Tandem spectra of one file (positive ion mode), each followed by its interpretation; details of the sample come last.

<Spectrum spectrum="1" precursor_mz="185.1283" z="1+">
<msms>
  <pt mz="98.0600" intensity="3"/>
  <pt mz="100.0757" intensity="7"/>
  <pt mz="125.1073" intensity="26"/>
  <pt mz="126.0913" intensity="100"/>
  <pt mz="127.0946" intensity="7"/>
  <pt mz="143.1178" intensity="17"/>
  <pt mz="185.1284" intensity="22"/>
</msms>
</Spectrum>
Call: Fragment formulas: 143.1178 C7H15N2O+, 126.0913 C7H12NO+, 125.1073 C7H13N2+, 100.0757 C5H10NO+. The ion is C9H17N2O2+. Likely class: Pyrrolidines. Confidence 1.00. Observed at 4.3 min. Collision energy 35.

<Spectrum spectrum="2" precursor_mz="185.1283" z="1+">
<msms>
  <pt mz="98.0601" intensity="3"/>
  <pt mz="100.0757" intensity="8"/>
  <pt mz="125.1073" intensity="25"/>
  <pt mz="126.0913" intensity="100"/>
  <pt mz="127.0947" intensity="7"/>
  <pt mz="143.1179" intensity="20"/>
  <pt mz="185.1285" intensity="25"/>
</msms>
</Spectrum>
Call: The ion is C9H17N2O2+. Likely class: Pyrrolidines. Confidence 1.00. Observed at 4.2 min. Collision energy 35.

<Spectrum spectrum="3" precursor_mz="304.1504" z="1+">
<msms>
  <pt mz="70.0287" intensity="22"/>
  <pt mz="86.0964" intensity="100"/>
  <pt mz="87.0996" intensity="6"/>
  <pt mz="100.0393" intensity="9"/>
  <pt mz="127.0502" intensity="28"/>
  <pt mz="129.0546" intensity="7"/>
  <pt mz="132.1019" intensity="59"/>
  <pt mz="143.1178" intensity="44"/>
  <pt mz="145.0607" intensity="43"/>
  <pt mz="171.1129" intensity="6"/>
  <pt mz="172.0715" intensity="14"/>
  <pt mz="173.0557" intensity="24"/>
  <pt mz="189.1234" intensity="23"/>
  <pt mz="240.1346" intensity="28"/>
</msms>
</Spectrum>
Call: Ion C12H22N3O6+, likely [M+H]+ of C12H21N3O6; structure open. Likely class: Polypeptides. Confidence 0.97. Observed at 4.3 min. Collision energy 35.
Chance of each structure for C12H21N3O6 [M+H]+: 0.16 Asp-Gly-Leu, CC(C)CC(NC(=O)CNC(=O)C(N)CC(=O)O)C(=O)O; 0.09 Asp-Gly-Ile, CCC(C)C(NC(=O)CNC(=O)C(N)CC(=O)O)C(=O)O; 0.75 none of these

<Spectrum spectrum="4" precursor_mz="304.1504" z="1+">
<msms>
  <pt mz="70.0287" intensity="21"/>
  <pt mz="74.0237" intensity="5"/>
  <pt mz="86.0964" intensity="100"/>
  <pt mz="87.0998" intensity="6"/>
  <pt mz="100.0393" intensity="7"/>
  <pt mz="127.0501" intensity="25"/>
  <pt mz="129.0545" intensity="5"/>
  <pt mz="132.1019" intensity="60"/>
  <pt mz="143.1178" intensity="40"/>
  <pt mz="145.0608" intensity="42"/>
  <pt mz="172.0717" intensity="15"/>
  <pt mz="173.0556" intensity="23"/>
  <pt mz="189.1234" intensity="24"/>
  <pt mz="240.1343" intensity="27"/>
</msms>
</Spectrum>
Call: Ion C12H22N3O6+, likely [M+H]+ of C12H21N3O6; structure open. Likely class: Polypeptides. Confidence 0.98. Observed at 4.3 min. Collision energy 35.
Chance of each structure for C12H21N3O6 [M+H]+: 0.16 Asp-Gly-Leu, CC(C)CC(NC(=O)CNC(=O)C(N)CC(=O)O)C(=O)O; 0.09 Asp-Gly-Ile, CCC(C)C(NC(=O)CNC(=O)C(N)CC(=O)O)C(=O)O; 0.75 none of these

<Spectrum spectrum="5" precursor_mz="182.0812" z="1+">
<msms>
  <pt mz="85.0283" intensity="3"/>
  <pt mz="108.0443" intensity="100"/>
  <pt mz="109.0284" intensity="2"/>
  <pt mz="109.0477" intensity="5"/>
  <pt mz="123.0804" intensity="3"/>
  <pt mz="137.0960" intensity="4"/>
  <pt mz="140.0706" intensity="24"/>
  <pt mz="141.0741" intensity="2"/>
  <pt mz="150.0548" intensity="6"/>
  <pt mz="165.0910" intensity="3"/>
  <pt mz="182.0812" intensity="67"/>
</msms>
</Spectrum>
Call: The ion is C9H12NO3+. Confidence 1.00. Observed at 4.2 min. Collision energy 35.

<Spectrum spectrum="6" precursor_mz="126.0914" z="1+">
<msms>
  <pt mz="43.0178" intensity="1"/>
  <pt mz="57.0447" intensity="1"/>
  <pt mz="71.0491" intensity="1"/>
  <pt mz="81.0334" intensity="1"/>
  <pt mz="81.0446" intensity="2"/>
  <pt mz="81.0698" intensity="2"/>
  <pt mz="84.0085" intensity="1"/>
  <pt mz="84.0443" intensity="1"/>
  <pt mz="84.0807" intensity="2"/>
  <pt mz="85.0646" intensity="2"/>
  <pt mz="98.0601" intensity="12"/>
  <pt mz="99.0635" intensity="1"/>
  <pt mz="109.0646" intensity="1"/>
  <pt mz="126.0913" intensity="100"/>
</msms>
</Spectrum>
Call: Peaks explained: 98.0601 C5H8NO+, 84.0807 C5H10N+, 81.0698 C6H9+. The ion is C7H12NO+. May be an in-source fragment. Confidence 0.99. Observed at 4.3 min. Collision energy 35.

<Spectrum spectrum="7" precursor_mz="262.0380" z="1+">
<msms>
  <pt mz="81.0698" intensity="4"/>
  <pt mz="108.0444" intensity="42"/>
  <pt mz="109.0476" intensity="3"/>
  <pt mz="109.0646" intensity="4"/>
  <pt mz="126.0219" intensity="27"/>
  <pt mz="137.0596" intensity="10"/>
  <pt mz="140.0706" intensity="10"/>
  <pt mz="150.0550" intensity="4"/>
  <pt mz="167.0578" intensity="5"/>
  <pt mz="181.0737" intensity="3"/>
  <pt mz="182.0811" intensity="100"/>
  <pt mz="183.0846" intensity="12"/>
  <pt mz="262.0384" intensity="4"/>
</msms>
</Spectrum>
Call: Ion C9H12NO6S+, likely [M+H]+ of C9H11NO6S; structure open. Likely class: Organic sulfuric acids and derivatives. Confidence 1.00. Observed at 4.3 min. Collision energy 35.

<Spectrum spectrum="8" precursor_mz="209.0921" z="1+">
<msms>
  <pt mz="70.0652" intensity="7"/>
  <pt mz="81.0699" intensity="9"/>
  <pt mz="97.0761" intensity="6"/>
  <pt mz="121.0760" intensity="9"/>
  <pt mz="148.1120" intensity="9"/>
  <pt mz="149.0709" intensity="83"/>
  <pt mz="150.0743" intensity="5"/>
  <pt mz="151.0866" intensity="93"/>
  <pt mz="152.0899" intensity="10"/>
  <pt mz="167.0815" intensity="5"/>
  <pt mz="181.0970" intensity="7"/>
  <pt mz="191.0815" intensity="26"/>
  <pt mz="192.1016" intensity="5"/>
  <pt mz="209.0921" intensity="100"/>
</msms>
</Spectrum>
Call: Fragments: 191.0815 C10H11N2O2+, 151.0866 C8H11N2O+, 149.0709 C8H9N2O+. Ion C10H13N2O3+, likely [M+H]+ of C10H12N2O3; structure open. Confidence 0.98. Observed at 4.2 min. Collision energy 35.

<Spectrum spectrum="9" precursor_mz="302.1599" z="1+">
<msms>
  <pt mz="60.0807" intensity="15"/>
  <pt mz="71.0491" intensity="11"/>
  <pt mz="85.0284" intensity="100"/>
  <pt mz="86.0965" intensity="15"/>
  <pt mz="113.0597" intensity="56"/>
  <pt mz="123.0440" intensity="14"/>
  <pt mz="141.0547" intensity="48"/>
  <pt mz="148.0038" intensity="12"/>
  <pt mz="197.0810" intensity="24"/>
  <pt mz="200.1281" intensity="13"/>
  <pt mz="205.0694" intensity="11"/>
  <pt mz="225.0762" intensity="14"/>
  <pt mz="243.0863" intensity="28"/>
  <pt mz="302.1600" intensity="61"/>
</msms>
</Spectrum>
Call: [M+H]+ of CAR 7:2;O2, C14H23NO6 (rule-based lipid annotation). Observed at 4.2 min. Collision energy 35.

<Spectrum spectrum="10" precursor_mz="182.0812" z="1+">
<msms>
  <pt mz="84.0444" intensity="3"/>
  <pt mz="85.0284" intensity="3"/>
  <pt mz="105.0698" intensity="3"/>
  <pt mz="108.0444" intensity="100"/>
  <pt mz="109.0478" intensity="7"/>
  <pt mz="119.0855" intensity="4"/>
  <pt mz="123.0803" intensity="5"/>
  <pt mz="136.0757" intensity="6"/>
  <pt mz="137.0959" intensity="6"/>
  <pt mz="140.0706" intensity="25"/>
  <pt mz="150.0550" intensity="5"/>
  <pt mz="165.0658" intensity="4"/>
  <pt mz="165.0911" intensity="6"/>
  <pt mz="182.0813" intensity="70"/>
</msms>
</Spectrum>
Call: The ion is C9H12NO3+. Confidence 1.00. Observed at 4.3 min. Collision energy 35.

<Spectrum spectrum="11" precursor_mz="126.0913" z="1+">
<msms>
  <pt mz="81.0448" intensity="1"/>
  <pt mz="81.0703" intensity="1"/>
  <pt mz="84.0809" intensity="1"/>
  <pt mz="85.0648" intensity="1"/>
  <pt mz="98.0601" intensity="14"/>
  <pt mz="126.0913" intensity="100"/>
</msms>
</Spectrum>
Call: The ion is C7H12NO+. May be an in-source fragment. Confidence 1.00. Observed at 4.2 min. Collision energy 35.

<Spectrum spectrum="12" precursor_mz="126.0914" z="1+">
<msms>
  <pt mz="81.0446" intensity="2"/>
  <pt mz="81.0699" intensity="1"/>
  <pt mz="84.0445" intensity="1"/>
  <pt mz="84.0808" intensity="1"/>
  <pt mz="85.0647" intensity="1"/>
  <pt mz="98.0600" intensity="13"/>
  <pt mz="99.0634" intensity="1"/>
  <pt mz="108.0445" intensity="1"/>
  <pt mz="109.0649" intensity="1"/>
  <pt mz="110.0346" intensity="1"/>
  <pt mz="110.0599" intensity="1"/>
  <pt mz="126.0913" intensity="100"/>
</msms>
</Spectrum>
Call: The ion is C7H12NO+. May be an in-source fragment. Confidence 1.00. Observed at 4.3 min. Collision energy 35.

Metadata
Mass spectrometer: Thermo Orbitrap Exploris 480
Preparation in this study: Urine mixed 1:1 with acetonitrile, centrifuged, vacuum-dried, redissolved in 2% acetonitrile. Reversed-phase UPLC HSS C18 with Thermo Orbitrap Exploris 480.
Run type: pooled QC
Sample: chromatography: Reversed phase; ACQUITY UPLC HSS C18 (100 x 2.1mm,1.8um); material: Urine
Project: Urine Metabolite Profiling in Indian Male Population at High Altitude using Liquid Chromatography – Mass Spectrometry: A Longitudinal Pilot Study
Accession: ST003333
